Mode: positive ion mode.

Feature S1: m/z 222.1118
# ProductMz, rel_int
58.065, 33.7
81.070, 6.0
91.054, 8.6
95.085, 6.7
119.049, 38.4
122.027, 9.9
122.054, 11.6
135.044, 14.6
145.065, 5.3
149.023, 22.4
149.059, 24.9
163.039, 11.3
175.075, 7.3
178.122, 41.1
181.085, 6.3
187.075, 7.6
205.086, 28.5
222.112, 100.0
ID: The ion is C12H16NO3+. Estimated probability 0.99. Observed at 0.4 min.
Peak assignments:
222.112 = precursor
205.086 = C12H13O3+ (loss of NH3)
187.075 = C12H11O2+ (loss of H2O + NH3)
181.085 = C10H13O3+ (loss of C2H3N)
178.122 = C11H16NO+ (loss of CO2)
175.075 = C11H11O2+ (loss of CH5NO)
163.039 = C9H7O3+ (loss of C3H9N)
149.059 = C9H9O2+ (loss of C3H7NO)
149.023 = C8H5O3+ (loss of C4H11N)
145.065 = C10H9O+ (loss of C2H7NO2)
135.044 = C8H7O2+ (loss of C4H9NO)
119.049 = C8H7O+ (loss of C4H9NO2)
95.085 = C7H11+ (loss of C5H5NO3)
91.054 = C7H7+ (loss of C5H9NO3)
81.070 = C6H9+ (loss of C6H7NO3)
58.065 = C3H8N+ (loss of C9H8O3)

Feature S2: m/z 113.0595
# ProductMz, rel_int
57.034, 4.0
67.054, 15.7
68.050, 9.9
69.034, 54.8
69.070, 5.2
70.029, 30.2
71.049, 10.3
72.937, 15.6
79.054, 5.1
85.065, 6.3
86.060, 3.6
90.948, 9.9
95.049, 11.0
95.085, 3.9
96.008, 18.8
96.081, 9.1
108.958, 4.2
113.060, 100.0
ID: The ion is C6H9O2+. May be an in-source fragment. Estimated probability 1.00. Observed at 0.4 min.
Peak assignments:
113.060 = precursor
95.049 = C6H7O+ (loss of H2O)
85.065 = C5H9O+ (loss of CO)
71.049 = C4H7O+ (loss of C2H2O)
69.070 = C5H9+ (loss of CO2)
69.034 = C4H5O+ (loss of C2H4O)
67.054 = C5H7+ (loss of CH2O2)
57.034 = C3H5O+ (loss of C3H4O)

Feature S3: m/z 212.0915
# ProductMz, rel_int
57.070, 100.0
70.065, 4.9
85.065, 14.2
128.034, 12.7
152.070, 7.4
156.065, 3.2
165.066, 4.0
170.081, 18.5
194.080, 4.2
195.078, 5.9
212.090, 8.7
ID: The ion is C10H14NO4+. Estimated probability 1.00. Observed at 0.4 min.
Peak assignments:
212.090 = precursor
170.081 = C8H12NO3+ (loss of C2H2O)
152.070 = C8H10NO2+ (loss of C2H4O2)
128.034 = C5H6NO3+ (loss of C5H8O)
85.065 = C5H9O+ (loss of C5H5NO3)
70.065 = C4H8N+ (loss of C6H6O4)
57.070 = C4H9+ (loss of C6H5NO4)

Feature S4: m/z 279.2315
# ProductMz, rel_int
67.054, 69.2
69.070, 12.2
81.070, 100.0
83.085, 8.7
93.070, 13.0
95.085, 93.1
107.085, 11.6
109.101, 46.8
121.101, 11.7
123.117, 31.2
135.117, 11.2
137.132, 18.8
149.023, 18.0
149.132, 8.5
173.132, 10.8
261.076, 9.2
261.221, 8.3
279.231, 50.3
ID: The ion is C18H31O2+. Estimated probability 1.00. Observed at 0.3 min.
Peak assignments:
279.231 = precursor
261.221 = C18H29O+ (loss of H2O)
149.132 = C11H17+ (loss of C7H14O2)
137.132 = C10H17+ (loss of C8H14O2)
135.117 = C10H15+ (loss of C8H16O2)
123.117 = C9H15+ (loss of C9H16O2)
109.101 = C8H13+ (loss of C10H18O2)
107.085 = C8H11+ (loss of C10H20O2)
95.085 = C7H11+ (loss of C11H20O2)
93.070 = C7H9+ (loss of C11H22O2)
83.085 = C6H11+ (loss of C12H20O2)
81.070 = C6H9+ (loss of C12H22O2)
69.070 = C5H9+
67.054 = C5H7+

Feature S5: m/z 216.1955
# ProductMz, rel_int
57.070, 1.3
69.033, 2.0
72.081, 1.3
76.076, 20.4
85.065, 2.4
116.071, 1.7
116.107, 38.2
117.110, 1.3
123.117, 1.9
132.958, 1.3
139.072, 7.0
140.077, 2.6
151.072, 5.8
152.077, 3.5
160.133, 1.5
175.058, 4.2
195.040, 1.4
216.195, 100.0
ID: Ion C12H26NO2+, likely [M+H]+ of C12H25NO2; structure open. Estimated probability 0.93. Observed at 0.3 min.
Ranked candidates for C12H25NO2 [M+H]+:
1-(2-hydroxypropyl)-2,2,6,6-tetramethylpiperidin-4-ol, CC(O)CN1C(C)(C)CC(O)CC1(C)C (0.30)
1-(3-hydroxypropyl)-2,2,6,6-tetramethylpiperidin-4-ol, CC1(C)CC(O)CC(C)(C)N1CCCO (in silico) (0.08)
1-(2-methoxyethyl)-2,2,6,6-tetramethylpiperidin-4-ol, COCCN1C(C)(C)CC(O)CC1(C)C (0.04)
other (0.58)
Peak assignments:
216.195 = precursor
123.117 = C9H15+ (loss of C3H11NO2)
116.107 = C6H14NO+ (loss of C6H12O)
116.071 = C5H10NO2+ (loss of C7H16)
85.065 = C5H9O+ (loss of C7H17NO)
76.076 = C3H10NO+ (loss of C9H16O)
69.033 = C4H5O+ (loss of C8H21NO)

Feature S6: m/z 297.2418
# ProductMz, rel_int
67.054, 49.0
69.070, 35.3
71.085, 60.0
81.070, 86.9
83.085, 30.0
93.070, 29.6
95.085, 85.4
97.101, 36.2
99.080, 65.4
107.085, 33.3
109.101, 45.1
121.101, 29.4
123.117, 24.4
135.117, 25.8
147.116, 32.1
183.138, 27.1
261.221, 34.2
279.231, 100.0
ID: The ion is C18H33O3+. Estimated probability 1.00. Observed at 0.4 min.
Peak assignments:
279.231 = C18H31O2+ (loss of H2O)
261.221 = C18H29O+ (loss of 2 H2O)
183.138 = C11H19O2+ (loss of C7H14O)
147.116 = C11H15+ (loss of C7H18O3)
135.117 = C10H15+ (loss of C8H18O3)
123.117 = C9H15+ (loss of C9H18O3)
109.101 = C8H13+ (loss of C10H20O3)
107.085 = C8H11+ (loss of C10H22O3)
99.080 = C6H11O+ (loss of C12H22O2)
97.101 = C7H13+
95.085 = C7H11+
93.070 = C7H9+
83.085 = C6H11+
81.070 = C6H9+
71.085 = C5H11+
69.070 = C5H9+
67.054 = C5H7+

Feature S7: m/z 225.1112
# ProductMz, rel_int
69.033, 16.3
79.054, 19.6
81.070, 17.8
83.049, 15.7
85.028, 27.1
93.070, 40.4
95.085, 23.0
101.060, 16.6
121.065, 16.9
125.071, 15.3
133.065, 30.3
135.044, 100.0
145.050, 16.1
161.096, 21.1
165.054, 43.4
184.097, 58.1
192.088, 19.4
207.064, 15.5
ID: Ion C12H17O4+, likely [M+H]+ of C12H16O4; structure open. Estimated probability 0.94. Observed at 0.4 min.
Peak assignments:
165.054 = C9H9O3+ (loss of C3H8O)
161.096 = C11H13O+ (loss of CH2O2 + H2O)
145.050 = C6H9O4+ (loss of C6H8)
135.044 = C8H7O2+ (loss of C4H10O2)
133.065 = C9H9O+ (loss of C3H8O3)
121.065 = C8H9O+ (loss of C4H8O3)
101.060 = C5H9O2+ (loss of C7H8O2)
95.085 = C7H11+ (loss of C5H6O4)
93.070 = C7H9+ (loss of C5H8O4)
85.028 = C4H5O2+ (loss of C8H12O2)
83.049 = C5H7O+ (loss of C7H10O3)
81.070 = C6H9+ (loss of C6H8O4)
79.054 = C6H7+ (loss of C6H10O4)
69.033 = C4H5O+ (loss of C8H12O3)

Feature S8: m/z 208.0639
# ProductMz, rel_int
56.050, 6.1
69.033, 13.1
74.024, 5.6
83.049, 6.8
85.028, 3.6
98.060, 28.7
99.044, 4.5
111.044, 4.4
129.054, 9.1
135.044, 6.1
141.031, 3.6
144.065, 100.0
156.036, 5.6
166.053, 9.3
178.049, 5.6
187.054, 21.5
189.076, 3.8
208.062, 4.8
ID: Ion C7H14NO4S+, likely [M+H]+ of C7H13NO4S; structure open. Class: Carboxylic acids and derivatives. Estimated probability 0.96. Observed at 0.3 min.
Ranked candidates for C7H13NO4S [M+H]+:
N-Acetylmethionine sulfoxide, CC(=O)NC(CCS(C)=O)C(=O)O (0.46)
other (0.54)
Peak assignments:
208.062 = precursor
166.053 = C5H12NO3S+ (loss of C2H2O)
144.065 = C6H10NO3+ (loss of CH4OS)
129.054 = C6H9O3+ (loss of CH5NOS)
111.044 = C6H7O2+ (loss of CH7NO2S)
99.044 = C5H7O2+ (loss of C2H7NO2S)
98.060 = C5H8NO+ (loss of C2H6O3S)
83.049 = C5H7O+ (loss of C2H7NO3S)
74.024 = C2H4NO2+ (loss of C5H10O2S)
69.033 = C4H5O+ (loss of C3H9NO3S)
56.050 = C3H6N+ (loss of C4H8O4S)

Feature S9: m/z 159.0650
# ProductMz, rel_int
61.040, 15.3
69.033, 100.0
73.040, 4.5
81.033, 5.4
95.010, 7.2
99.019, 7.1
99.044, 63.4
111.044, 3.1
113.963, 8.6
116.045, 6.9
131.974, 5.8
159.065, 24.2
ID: The ion is C7H11O4+. Estimated probability 1.00. Observed at 0.3 min.
Peak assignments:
159.065 = precursor
99.044 = C5H7O2+ (loss of C2H4O2)
81.033 = C5H5O+ (loss of C2H6O3)
69.033 = C4H5O+ (loss of C3H6O3)

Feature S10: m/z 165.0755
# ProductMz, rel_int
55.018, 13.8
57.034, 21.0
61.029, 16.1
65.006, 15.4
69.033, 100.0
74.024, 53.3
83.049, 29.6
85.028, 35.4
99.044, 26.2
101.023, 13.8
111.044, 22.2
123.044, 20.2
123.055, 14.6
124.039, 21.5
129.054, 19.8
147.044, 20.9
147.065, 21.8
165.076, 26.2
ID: The ion is C6H13O5+. Estimated probability 1.00. Observed at 0.3 min.
Ranked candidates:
Mannitol, OCC(O)C(O)C(O)C(O)CO as [M+H-H2O]+ (0.09)
1,5-anhydro-glucitol, OCC1OCC(O)C(O)C1O as [M+H]+ (0.09)
2-[(1R)-1,2-dihydroxyethyl]oxolane-3,4-diol, OCC(O)C1OCC(O)C1O as [M+H]+ (0.07)
3,4,5-trihydroxy-2-(hydroxymethyl)pentanal, O=CC(CO)C(O)C(O)CO as [M+H]+ (0.05)
other (0.70)
Peak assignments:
165.076 = precursor
147.065 = C6H11O4+ (loss of H2O)
129.054 = C6H9O3+ (loss of 2 H2O)
111.044 = C6H7O2+ (loss of 3 H2O)
101.023 = C4H5O3+ (loss of C2H8O2)
99.044 = C5H7O2+ (loss of CH6O3)
85.028 = C4H5O2+ (loss of C2H8O3)
83.049 = C5H7O+ (loss of CH6O4)
69.033 = C4H5O+ (loss of C2H8O4)
61.029 = C2H5O2+ (loss of C4H8O3)
57.034 = C3H5O+ (loss of C3H8O4)
55.018 = C3H3O+ (loss of C3H10O4)

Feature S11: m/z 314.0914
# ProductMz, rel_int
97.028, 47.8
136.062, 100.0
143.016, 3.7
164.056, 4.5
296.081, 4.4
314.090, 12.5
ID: C11H15N5O4S, [M+H]+: 5'-Deoxy-5'-(methylsulfinyl)adenosine or an isomer (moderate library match). C1(CS(C)=O)OC(n2cnc3c(N)ncnc32)C(O)C1O. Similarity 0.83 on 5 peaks. Observed at 0.4 min.
Peak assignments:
314.090 = precursor
164.056 = C6H6N5O+ (loss of C5H10O3S)
143.016 = C6H7O2S+ (loss of C5H9N5O2)
136.062 = C5H6N5+ (loss of C6H10O4S)
97.028 = C5H5O2+

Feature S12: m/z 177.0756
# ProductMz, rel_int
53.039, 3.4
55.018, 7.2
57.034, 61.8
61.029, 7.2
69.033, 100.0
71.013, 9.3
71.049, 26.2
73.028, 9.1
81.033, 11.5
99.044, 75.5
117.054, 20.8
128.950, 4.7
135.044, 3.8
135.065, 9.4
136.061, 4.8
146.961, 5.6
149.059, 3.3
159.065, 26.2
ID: The ion is C7H13O5+. Estimated probability 1.00. Observed at 0.3 min.
Peak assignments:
159.065 = C7H11O4+ (loss of H2O)
135.065 = C5H11O4+ (loss of C2H2O)
117.054 = C5H9O3+ (loss of C2H4O2)
99.044 = C5H7O2+ (loss of C2H6O3)
81.033 = C5H5O+ (loss of C2H8O4)
73.028 = C3H5O2+ (loss of C4H8O3)
71.049 = C4H7O+ (loss of C3H6O4)
71.013 = C3H3O2+ (loss of C4H10O3)
69.033 = C4H5O+ (loss of C3H8O4)
61.029 = C2H5O2+ (loss of C5H8O3)
57.034 = C3H5O+ (loss of C4H8O4)
55.018 = C3H3O+ (loss of C4H10O4)

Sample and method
Source: Alternaria
Mass spectrometer: Q Exactive
Method: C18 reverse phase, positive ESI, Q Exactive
Material: fungal culture extract
Extract: ethyl acetate
Time: 3 weeks
Project: Chemical and Genetic Fungal Diversity
Keywords: LCMS, ALTERNARIA
